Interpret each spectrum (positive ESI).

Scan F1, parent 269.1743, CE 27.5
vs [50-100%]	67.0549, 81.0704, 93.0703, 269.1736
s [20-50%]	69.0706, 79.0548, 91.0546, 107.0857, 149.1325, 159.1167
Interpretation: The ion is C15H25O4+.
Peaks: 67.0549 C5H7+; 69.0706 C5H9+; 79.0548 C6H7+; 81.0704 C6H9+; 91.0546 C7H7+; 93.0703 C7H9+; 107.0857 C8H11+; 149.1325 C11H17+; 159.1167 C12H15+; 269.1736 precursor

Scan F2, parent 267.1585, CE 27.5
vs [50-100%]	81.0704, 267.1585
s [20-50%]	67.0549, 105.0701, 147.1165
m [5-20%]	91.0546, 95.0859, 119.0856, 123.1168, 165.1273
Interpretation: The ion is C15H23O4+.
Peaks: 67.0549 C5H7+; 81.0704 C6H9+; 91.0546 C7H7+; 95.0859 C7H11+; 105.0701 C8H9+; 119.0856 C9H11+; 123.1168 C9H15+; 147.1165 C11H15+; 165.1273 C11H17O+; 267.1585 precursor

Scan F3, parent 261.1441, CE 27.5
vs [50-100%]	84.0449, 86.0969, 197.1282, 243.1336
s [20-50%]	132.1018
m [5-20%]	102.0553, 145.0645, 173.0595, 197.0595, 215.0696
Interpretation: Ion C11H21N2O5+, likely [M+H]+ of C11H20N2O5; structure open.
Peaks: 84.0449 C4H6NO+; 86.0969 C5H12N+; 102.0553 C4H8NO2+; 132.1018 C6H14NO2+; 145.0645 C10H9O+; 197.1282 C10H17N2O2+ (CH2O2 + H2O lost); 243.1336 C11H19N2O4+ (H2O lost)
Ranked candidates for C11H20N2O5 [M+H]+: glutamylisoleucine, CCC(C)C(NC(=O)C(N)CCC(=O)O)C(=O)O (43%); Glu-Leu, CC(C)CC(NC(=O)C(N)CCC(=O)O)C(=O)O (3%); gamma-Glu-Ile, CCC(C)C(NC(=O)CCC(N)C(=O)O)C(=O)O (3%); none of these (51%)

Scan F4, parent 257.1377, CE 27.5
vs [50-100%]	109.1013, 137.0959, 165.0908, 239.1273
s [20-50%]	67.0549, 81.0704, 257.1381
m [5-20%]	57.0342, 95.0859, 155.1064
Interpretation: The ion is C13H21O5+.
Peaks: 57.0342 C3H5O+; 67.0549 C5H7+; 81.0704 C6H9+; 95.0859 C7H11+; 109.1013 C8H13+; 137.0959 C9H13O+; 155.1064 C9H15O2+; 165.0908 C10H13O2+ (C3H8O3 lost); 239.1273 C13H19O4+ (H2O lost); 257.1381 precursor

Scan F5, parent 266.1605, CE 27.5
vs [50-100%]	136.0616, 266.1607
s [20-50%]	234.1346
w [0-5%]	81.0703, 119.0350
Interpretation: Ion C12H20N5O2+, likely [M+H]+ of C12H19N5O2; structure open. Likely class: Imidazopyrimidines.
Peaks: 136.0616 C5H6N5+; 234.1346 C11H16N5O+ (CH4O lost); 266.1607 precursor

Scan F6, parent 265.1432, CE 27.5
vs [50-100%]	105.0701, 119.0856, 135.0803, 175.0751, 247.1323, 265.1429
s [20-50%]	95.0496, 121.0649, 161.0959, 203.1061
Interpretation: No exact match. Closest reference: Dihydroartemisinin, CC1CCC2C(C)C(O)OC3OC4(C)CCC1C32OO4 ([M+H-H2O]+ 267.1591), shifted by -2.0157 (-H2). Ion formula C15H21O4+. The scaffold is a hypothesis.
Peaks: 95.0496 C6H7O+; 105.0701 C8H9+; 119.0856 C9H11+; 121.0649 C8H9O+; 135.0803 C9H11O+; 161.0959 C11H13O+; 247.1323 C15H19O3+ (H2O lost); 265.1429 precursor

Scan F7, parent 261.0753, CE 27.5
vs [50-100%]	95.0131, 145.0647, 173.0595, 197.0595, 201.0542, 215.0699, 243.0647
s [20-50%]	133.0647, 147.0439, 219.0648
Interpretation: Level 4: C14H12O5 | [M+H]+.
Peaks: 95.0131 C5H3O2+; 133.0647 C9H9O+; 145.0647 C10H9O+; 147.0439 C9H7O2+; 173.0595 C11H9O2+ (C3H4O3 lost); 197.0595 C13H9O2+ (CH2O2 + H2O lost); 201.0542 C12H9O3+ (C2H4O2 lost); 215.0699 C13H11O3+ (CH2O2 lost); 219.0648 C12H11O4+ (C2H2O lost); 243.0647 C14H11O4+ (H2O lost)

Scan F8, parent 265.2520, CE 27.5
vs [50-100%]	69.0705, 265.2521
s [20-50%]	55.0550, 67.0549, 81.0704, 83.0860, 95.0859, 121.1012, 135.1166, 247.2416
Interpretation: FA 18:1, C18H34O2, [M+H-H2O]+ (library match). Double-bond position and branching are not determined.
Peaks: 55.0550 C4H7+; 67.0549 C5H7+; 69.0705 C5H9+; 81.0704 C6H9+; 83.0860 C6H11+; 95.0859 C7H11+; 121.1012 C9H13+; 135.1166 C10H15+; 247.2416 C18H31+ (H2O lost); 265.2521 precursor

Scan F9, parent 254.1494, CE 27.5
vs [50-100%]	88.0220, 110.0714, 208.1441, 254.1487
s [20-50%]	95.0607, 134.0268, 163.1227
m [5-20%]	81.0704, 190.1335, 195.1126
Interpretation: Ion C12H20N3O3+, likely [M+H]+ of C12H19N3O3; structure open.
Peaks: 81.0704 C6H9+; 95.0607 C5H7N2+; 110.0714 C5H8N3+; 163.1227 C10H15N2+ (C2H5NO3 lost); 190.1335 C11H16N3+ (CH2O2 + H2O lost); 195.1126 C10H15N2O2+ (C2H5NO lost); 208.1441 C11H18N3O+ (CH2O2 lost); 254.1487 precursor

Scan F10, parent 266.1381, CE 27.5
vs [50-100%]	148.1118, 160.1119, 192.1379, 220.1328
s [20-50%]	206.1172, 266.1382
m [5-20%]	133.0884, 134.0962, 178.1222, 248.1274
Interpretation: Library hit: c1(C)cccc(C)c1N(C(=O)COC)C(C)C(=O)O; C14H19NO4; [M+H]+.
Peaks: 134.0962 C9H12N+; 148.1118 C10H14N+; 160.1119 C11H14N+; 178.1222 C11H16NO+ (C3H4O3 lost); 192.1379 C12H18NO+ (C2H2O3 lost); 206.1172 C12H16NO2+ (C2H4O2 lost); 220.1328 C13H18NO2+ (CH2O2 lost); 248.1274 C14H18NO3+ (H2O lost); 266.1382 precursor

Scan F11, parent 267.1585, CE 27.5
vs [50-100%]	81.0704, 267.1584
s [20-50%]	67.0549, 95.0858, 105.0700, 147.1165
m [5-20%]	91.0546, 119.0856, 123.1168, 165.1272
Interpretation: The ion is C15H23O4+.
Peaks: 67.0549 C5H7+; 81.0704 C6H9+; 91.0546 C7H7+; 95.0858 C7H11+; 105.0700 C8H9+; 119.0856 C9H11+; 123.1168 C9H15+; 147.1165 C11H15+; 165.1272 C11H17O+; 267.1584 precursor

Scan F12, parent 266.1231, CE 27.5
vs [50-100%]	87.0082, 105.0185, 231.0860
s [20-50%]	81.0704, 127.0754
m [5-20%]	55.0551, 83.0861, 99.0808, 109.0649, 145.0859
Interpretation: Ion C10H20NO7+, likely [M+NH4]+ of C10H16O7; structure open.
Peaks: 55.0551 C4H7+; 81.0704 C6H9+; 83.0861 C6H11+; 87.0082 C3H3O3+; 99.0808 C6H11O+; 105.0185 C3H5O4+; 109.0649 C7H9O+; 127.0754 C7H11O2+; 145.0859 C7H13O3+; 231.0860 C10H15O6+ (H2O + NH3 lost)

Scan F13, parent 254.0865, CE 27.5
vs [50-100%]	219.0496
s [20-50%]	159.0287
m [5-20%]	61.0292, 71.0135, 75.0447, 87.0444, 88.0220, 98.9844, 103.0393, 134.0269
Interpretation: Ion C8H16NO8+, likely [M+NH4]+ of C8H12O8; structure open.
Peaks: 61.0292 C2H5O2+; 71.0135 C3H3O2+; 75.0447 C3H7O2+; 87.0444 C4H7O2+; 103.0393 C4H7O3+; 159.0287 C6H7O5+ (C2H9NO3 lost); 219.0496 C8H11O7+ (H2O + NH3 lost)
Ranked candidates for C8H12O8 [M+NH4]+: COC(=O)C(O)C(O)(C(=O)OC)C(=O)OC (in silico) (13%); COC(=O)C(O)C(O)(CC(=O)O)C(=O)OC (9%); none of these (78%)

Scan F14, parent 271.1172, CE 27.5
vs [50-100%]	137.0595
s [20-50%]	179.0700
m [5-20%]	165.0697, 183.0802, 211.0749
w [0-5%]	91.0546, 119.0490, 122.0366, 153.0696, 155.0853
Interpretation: Ion C13H19O6+, likely [M+H]+ of C13H18O6; structure open.
Peaks: 91.0546 C7H7+; 137.0595 C8H9O2+; 153.0696 C12H9+; 179.0700 C10H11O3+ (C3H8O3 lost)
Ranked candidates for C13H18O6 [M+H]+: COc1cc(CCC(=O)OCC(O)CO)ccc1O (in silico) (10%); COc1ccc(CCC(=O)OCC(O)CO)cc1O (in silico) (3%); COc1cc(CCC(=O)OC(CO)CO)ccc1O (in silico) (3%); none of these (84%)

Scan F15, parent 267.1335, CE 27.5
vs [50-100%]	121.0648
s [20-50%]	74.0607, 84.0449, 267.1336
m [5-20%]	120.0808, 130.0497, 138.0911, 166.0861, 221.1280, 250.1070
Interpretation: Ion C13H19N2O4+, likely [M+H]+ of C13H18N2O4; structure open.
Peaks: 74.0607 C3H8NO+; 84.0449 C4H6NO+; 120.0808 C8H10N+; 121.0648 C8H9O+; 130.0497 C5H8NO3+; 138.0911 C8H12NO+; 166.0861 C9H12NO2+; 221.1280 C12H17N2O2+ (CH2O2 lost); 250.1070 C13H16NO4+ (NH3 lost); 267.1336 precursor
Ranked candidates for C13H18N2O4 [M+H]+: gamma-glutamyltyramine, NC(CCC(=O)NCCc1ccc(O)cc1)C(=O)O (35%); NC(=O)CCC(NCCc1ccc(O)cc1)C(=O)O (3%); none of these (62%)

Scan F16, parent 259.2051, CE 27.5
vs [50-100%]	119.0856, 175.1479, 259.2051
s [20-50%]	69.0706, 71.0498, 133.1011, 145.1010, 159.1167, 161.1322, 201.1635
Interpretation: The ion is C18H27O+.
Peaks: 69.0706 C5H9+; 71.0498 C4H7O+; 119.0856 C9H11+; 133.1011 C10H13+; 145.1010 C11H13+; 159.1167 C12H15+; 161.1322 C12H17+ (C6H10O lost); 175.1479 C13H19+ (C5H8O lost); 201.1635 C15H21+ (C3H6O lost); 259.2051 precursor

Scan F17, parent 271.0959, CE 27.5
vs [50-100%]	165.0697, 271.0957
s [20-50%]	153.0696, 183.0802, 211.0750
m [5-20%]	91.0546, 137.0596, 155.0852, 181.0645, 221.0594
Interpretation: Ion C16H15O4+, likely [M+H]+ of C16H14O4; structure open.
Peaks: 91.0546 C7H7+; 137.0596 C8H9O2+; 153.0696 C12H9+; 155.0852 C12H11+; 165.0697 C13H9+; 181.0645 C13H9O+ (C3H6O3 lost); 183.0802 C13H11O+ (C3H4O3 lost); 211.0750 C14H11O2+ (C2H4O2 lost); 221.0594 C15H9O2+ (CH6O2 lost); 271.0957 precursor
Ranked candidates for C16H14O4 [M+H]+: COc1cc(C=Cc2ccc(O)c(C=O)c2)ccc1O (9%); COc1cc(C=Cc2ccc(O)cc2)cc(C=O)c1O (in silico) (4%); none of these (87%)

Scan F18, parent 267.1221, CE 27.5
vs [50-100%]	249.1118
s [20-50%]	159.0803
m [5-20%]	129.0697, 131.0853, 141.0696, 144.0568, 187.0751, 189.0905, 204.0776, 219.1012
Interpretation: Ion C14H19O5+, likely [M+H]+ of C14H18O5; structure open.
Peaks: 129.0697 C10H9+; 131.0853 C10H11+; 141.0696 C11H9+; 159.0803 C11H11O+; 187.0751 C12H11O2+ (C2H8O3 lost); 189.0905 C12H13O2+ (C2H6O3 lost); 219.1012 C13H15O3+ (CH4O2 lost); 249.1118 C14H17O4+ (H2O lost)

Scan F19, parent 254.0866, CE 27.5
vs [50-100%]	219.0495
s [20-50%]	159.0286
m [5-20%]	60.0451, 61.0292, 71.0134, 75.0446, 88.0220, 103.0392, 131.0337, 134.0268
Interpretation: Ion C8H16NO8+, likely [M+NH4]+ of C8H12O8; structure open.
Peaks: 61.0292 C2H5O2+; 71.0134 C3H3O2+; 75.0446 C3H7O2+; 103.0392 C4H7O3+; 131.0337 C5H7O4+; 159.0286 C6H7O5+ (C2H9NO3 lost); 219.0495 C8H11O7+ (H2O + NH3 lost)
Ranked candidates for C8H12O8 [M+NH4]+: COC(=O)C(O)C(O)(C(=O)OC)C(=O)OC (in silico) (13%); COC(=O)C(O)C(O)(CC(=O)O)C(=O)OC (9%); none of these (78%)

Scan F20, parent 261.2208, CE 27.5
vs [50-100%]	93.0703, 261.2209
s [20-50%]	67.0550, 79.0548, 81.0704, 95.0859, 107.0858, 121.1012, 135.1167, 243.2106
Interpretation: The ion is C18H29O+.
Peaks: 67.0550 C5H7+; 79.0548 C6H7+; 81.0704 C6H9+; 93.0703 C7H9+; 95.0859 C7H11+; 107.0858 C8H11+; 121.1012 C9H13+; 135.1167 C10H15+; 243.2106 C18H27+ (H2O lost); 261.2209 precursor

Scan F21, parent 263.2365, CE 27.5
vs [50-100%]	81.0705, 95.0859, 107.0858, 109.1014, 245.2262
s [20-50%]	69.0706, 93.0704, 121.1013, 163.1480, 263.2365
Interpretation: The ion is C18H31O+.
Peaks: 69.0706 C5H9+; 81.0705 C6H9+; 93.0704 C7H9+; 95.0859 C7H11+; 107.0858 C8H11+; 109.1014 C8H13+; 121.1013 C9H13+; 163.1480 C12H19+; 245.2262 C18H29+ (H2O lost); 263.2365 precursor
Ranked candidates for C18H30O [M+H]+: C=C1CCC2C(C)(C)CCCC2(C)C1CCC(C)=O (5%); CC(=O)CCC1(C)C(C)CC=C2C1CCCC2(C)C (5%); 6-methyl-8-(2,6,6-trimethylcyclohexen-1-yl)oct-5-en-2-one, CC(=O)CCC=C(C)CCC1=C(C)CCCC1(C)C (4%); none of these (86%)

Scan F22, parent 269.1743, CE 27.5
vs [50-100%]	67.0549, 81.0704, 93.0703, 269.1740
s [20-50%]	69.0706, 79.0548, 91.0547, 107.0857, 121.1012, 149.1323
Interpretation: The ion is C15H25O4+.
Peaks: 67.0549 C5H7+; 69.0706 C5H9+; 79.0548 C6H7+; 81.0704 C6H9+; 91.0547 C7H7+; 93.0703 C7H9+; 107.0857 C8H11+; 121.1012 C9H13+; 149.1323 C11H17+; 269.1740 precursor

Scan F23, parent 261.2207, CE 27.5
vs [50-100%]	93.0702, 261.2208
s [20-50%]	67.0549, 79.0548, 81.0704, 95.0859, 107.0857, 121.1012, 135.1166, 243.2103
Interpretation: The ion is C18H29O+.
Peaks: 67.0549 C5H7+; 79.0548 C6H7+; 81.0704 C6H9+; 93.0702 C7H9+; 95.0859 C7H11+; 107.0857 C8H11+; 121.1012 C9H13+; 135.1166 C10H15+; 243.2103 C18H27+ (H2O lost); 261.2208 precursor

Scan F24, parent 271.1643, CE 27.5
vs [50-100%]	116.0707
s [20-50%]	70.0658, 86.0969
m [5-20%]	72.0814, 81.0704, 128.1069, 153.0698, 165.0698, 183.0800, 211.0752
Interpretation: Ion C13H23N2O4+, likely [M+H]+ of C13H22N2O4; structure open.
Peaks: 70.0658 C4H8N+; 72.0814 C4H10N+; 81.0704 C6H9+; 86.0969 C5H12N+; 116.0707 C5H10NO2+; 128.1069 C7H14NO+; 153.0698 C12H9+
Ranked candidates for C13H22N2O4 [M+H]+: CC(=O)NC(CC(C)C)C(=O)N1CCCC1C(=O)O (10%); CCC(C)C(NC(C)=O)C(=O)N1CCCC1C(=O)O (in silico) (7%); none of these (83%)

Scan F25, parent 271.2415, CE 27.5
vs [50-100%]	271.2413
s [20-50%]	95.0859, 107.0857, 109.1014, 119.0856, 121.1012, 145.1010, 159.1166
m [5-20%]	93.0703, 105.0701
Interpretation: The ion is C20H31+.
Peaks: 93.0703 C7H9+; 95.0859 C7H11+; 105.0701 C8H9+; 107.0857 C8H11+; 109.1014 C8H13+; 119.0856 C9H11+; 121.1012 C9H13+; 145.1010 C11H13+; 159.1166 C12H15+; 271.2413 precursor

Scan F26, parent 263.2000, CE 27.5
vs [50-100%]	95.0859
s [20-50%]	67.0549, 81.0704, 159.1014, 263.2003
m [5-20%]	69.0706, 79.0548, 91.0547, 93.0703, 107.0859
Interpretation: The ion is C17H27O2+.
Peaks: 67.0549 C5H7+; 69.0706 C5H9+; 79.0548 C6H7+; 81.0704 C6H9+; 91.0547 C7H7+; 93.0703 C7H9+; 95.0859 C7H11+; 107.0859 C8H11+; 263.2003 precursor

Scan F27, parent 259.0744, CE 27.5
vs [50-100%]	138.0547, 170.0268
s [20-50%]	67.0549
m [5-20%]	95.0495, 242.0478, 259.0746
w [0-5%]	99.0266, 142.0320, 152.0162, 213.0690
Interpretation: Ion C10H15N2O4S+, likely [M+H]+ of C10H14N2O4S; structure open.
Peaks: 67.0549 C5H7+; 95.0495 C6H7O+; 99.0266 C5H7S+; 138.0547 C7H8NO2+; 152.0162 C7H6NOS+; 170.0268 C7H8NO2S+ (C3H7NO2 lost); 242.0478 C10H12NO4S+ (NH3 lost); 259.0746 precursor
Ranked candidates for C10H14N2O4S [M+H]+: CC1=C(CCSCC(N)C(=O)O)C(=O)NC1=O (in silico) (10%); none of these (90%)

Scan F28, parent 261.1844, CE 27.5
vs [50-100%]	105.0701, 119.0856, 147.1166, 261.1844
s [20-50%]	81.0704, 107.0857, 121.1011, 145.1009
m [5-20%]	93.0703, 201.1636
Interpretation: The ion is C17H25O2+.
Peaks: 81.0704 C6H9+; 93.0703 C7H9+; 105.0701 C8H9+; 107.0857 C8H11+; 119.0856 C9H11+; 121.1011 C9H13+; 145.1009 C11H13+; 147.1166 C11H15+; 201.1636 C15H21+ (C2H4O2 lost); 261.1844 precursor

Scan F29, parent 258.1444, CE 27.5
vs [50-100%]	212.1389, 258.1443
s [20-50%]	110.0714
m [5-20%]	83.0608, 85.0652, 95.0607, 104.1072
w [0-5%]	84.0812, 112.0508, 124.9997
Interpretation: The ion is C11H20N3O4+.
Peaks: 83.0608 C4H7N2+; 84.0812 C5H10N+; 85.0652 C5H9O+; 95.0607 C5H7N2+; 104.1072 C5H14NO+; 110.0714 C5H8N3+; 112.0508 C4H6N3O+; 212.1389 C10H18N3O2+ (CH2O2 lost); 258.1443 precursor

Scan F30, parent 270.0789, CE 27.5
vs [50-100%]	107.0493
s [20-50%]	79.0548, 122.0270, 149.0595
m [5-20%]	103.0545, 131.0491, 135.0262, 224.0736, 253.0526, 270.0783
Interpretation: Ion C12H16NO4S+, likely [M+H]+ of C12H15NO4S; structure open.
Peaks: 79.0548 C6H7+; 103.0545 C8H7+; 107.0493 C7H7O+; 122.0270 C3H8NO2S+; 131.0491 C9H7O+; 135.0262 C8H7S+; 149.0595 C9H9O2+; 224.0736 C11H14NO2S+ (CH2O2 lost); 253.0526 C12H13O4S+ (NH3 lost); 270.0783 precursor
Ranked candidates for C12H15NO4S [M+H]+: NC(CSC(CC(=O)O)c1ccccc1)C(=O)O (in silico) (21%); none of these (79%)

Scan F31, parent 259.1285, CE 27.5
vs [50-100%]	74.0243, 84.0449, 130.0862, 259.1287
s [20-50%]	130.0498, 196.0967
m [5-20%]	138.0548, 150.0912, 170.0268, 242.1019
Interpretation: Ion C11H19N2O5+, likely [M+H]+ of C11H18N2O5; structure open.
Peaks: 74.0243 C2H4NO2+; 84.0449 C4H6NO+; 130.0498 C5H8NO3+; 130.0862 C6H12NO2+; 138.0548 C7H8NO2+; 150.0912 C9H12NO+; 196.0967 C10H14NO3+ (CH5NO2 lost); 242.1019 C11H16NO5+ (NH3 lost); 259.1287 precursor
Ranked candidates for C11H18N2O5 [M+H]+: C=C(C)CC(NC(=O)CCC(N)C(=O)O)C(=O)O (in silico) (12%); none of these (88%)

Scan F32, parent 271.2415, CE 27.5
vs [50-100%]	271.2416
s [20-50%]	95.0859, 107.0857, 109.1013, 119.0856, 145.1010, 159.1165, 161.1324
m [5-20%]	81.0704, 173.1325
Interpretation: The ion is C20H31+.
Peaks: 81.0704 C6H9+; 95.0859 C7H11+; 107.0857 C8H11+; 109.1013 C8H13+; 119.0856 C9H11+; 145.1010 C11H13+; 159.1165 C12H15+; 161.1324 C12H17+; 173.1325 C13H17+ (C7H14 lost); 271.2416 precursor

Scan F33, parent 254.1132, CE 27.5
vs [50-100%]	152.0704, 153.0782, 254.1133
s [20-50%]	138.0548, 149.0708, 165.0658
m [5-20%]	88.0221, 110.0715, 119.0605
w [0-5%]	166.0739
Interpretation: The ion is C11H16N3O4+.
Peaks: 110.0715 C5H8N3+; 119.0605 C7H7N2+; 138.0548 C7H8NO2+; 149.0708 C8H9N2O+; 152.0704 C8H10NO2+; 153.0782 C8H11NO2+•; 165.0658 C8H9N2O2+ (C3H7NO2 lost); 254.1133 precursor

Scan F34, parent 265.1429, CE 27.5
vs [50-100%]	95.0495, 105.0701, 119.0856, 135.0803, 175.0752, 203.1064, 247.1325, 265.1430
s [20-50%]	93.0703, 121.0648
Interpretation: The ion is C15H21O4+.
Peaks: 93.0703 C7H9+; 95.0495 C6H7O+; 105.0701 C8H9+; 119.0856 C9H11+; 121.0648 C8H9O+; 135.0803 C9H11O+; 175.0752 C11H11O2+ (C4H10O2 lost); 203.1064 C13H15O2+ (C2H6O2 lost); 247.1325 C15H19O3+ (H2O lost); 265.1430 precursor

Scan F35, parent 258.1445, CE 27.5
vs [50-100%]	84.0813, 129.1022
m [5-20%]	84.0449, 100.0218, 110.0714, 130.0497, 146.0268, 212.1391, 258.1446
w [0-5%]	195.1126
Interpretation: The ion is C11H20N3O4+.
Peaks: 84.0449 C4H6NO+; 84.0813 C5H10N+; 110.0714 C5H8N3+; 129.1022 C6H13N2O+; 130.0497 C5H8NO3+; 212.1391 C10H18N3O2+ (CH2O2 lost); 258.1446 precursor
Ranked candidates for C11H21N3O5 [M+H-H2O]+: gamma-Glutamyllysine, NCCCCC(NC(=O)CCC(N)C(=O)O)C(=O)O (13%); none of these (87%)

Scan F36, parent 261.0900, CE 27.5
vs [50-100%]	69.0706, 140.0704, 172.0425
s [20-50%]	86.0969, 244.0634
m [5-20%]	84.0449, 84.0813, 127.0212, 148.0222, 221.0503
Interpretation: Ion C10H17N2O4S+, likely [M+H]+ of C10H16N2O4S; structure open. Likely class: Carboxylic acids and derivatives.
Peaks: 69.0706 C5H9+; 84.0449 C4H6NO+; 84.0813 C5H10N+; 86.0969 C5H12N+; 127.0212 C6H7OS+; 140.0704 C7H10NO2+; 148.0222 C8H6NS+; 172.0425 C7H10NO2S+ (C3H7NO2 lost); 244.0634 C10H14NO4S+ (NH3 lost)

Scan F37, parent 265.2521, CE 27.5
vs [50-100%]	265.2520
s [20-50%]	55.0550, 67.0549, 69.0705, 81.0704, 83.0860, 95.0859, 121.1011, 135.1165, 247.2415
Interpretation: [M+H-H2O]+ of FA 18:1, C18H34O2; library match, given at the level the spectrum supports.
Peaks: 55.0550 C4H7+; 67.0549 C5H7+; 69.0705 C5H9+; 81.0704 C6H9+; 83.0860 C6H11+; 95.0859 C7H11+; 121.1011 C9H13+; 135.1165 C10H15+; 247.2415 C18H31+ (H2O lost); 265.2520 precursor

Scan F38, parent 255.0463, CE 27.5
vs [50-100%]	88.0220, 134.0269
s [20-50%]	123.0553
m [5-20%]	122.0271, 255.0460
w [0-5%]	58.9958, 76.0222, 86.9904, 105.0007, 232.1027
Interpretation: Ion C7H15N2O4S2+, likely [M+H]+ of C7H14N2O4S2; structure open.
Peaks: 58.9958 C2H3S+; 88.0220 C3H6NS+; 105.0007 C3H5O2S+; 122.0271 C3H8NO2S+; 123.0553 C6H7N2O+; 134.0269 C4H8NO2S+; 255.0460 precursor
Ranked candidates for C7H14N2O4S2 [M+H]+: Djenkolic Acid, NC(CSCSCC(N)C(=O)O)C(=O)O (44%); NC(CCSSCC(N)C(=O)O)C(=O)O (24%); O=C(O)C(CS)NCNC(CS)C(=O)O (8%); CC(SSCC(N)C(=O)O)C(N)C(=O)O (4%); O=C(O)CSCNCNCSCC(=O)O (3%); none of these (17%)

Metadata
Source given for the study: Pithecellobium dulce
Acquired on: Q Exactive
Dataset: Reference metabolome of Pithecellobium dulce, several tissues, redundant spectra removed
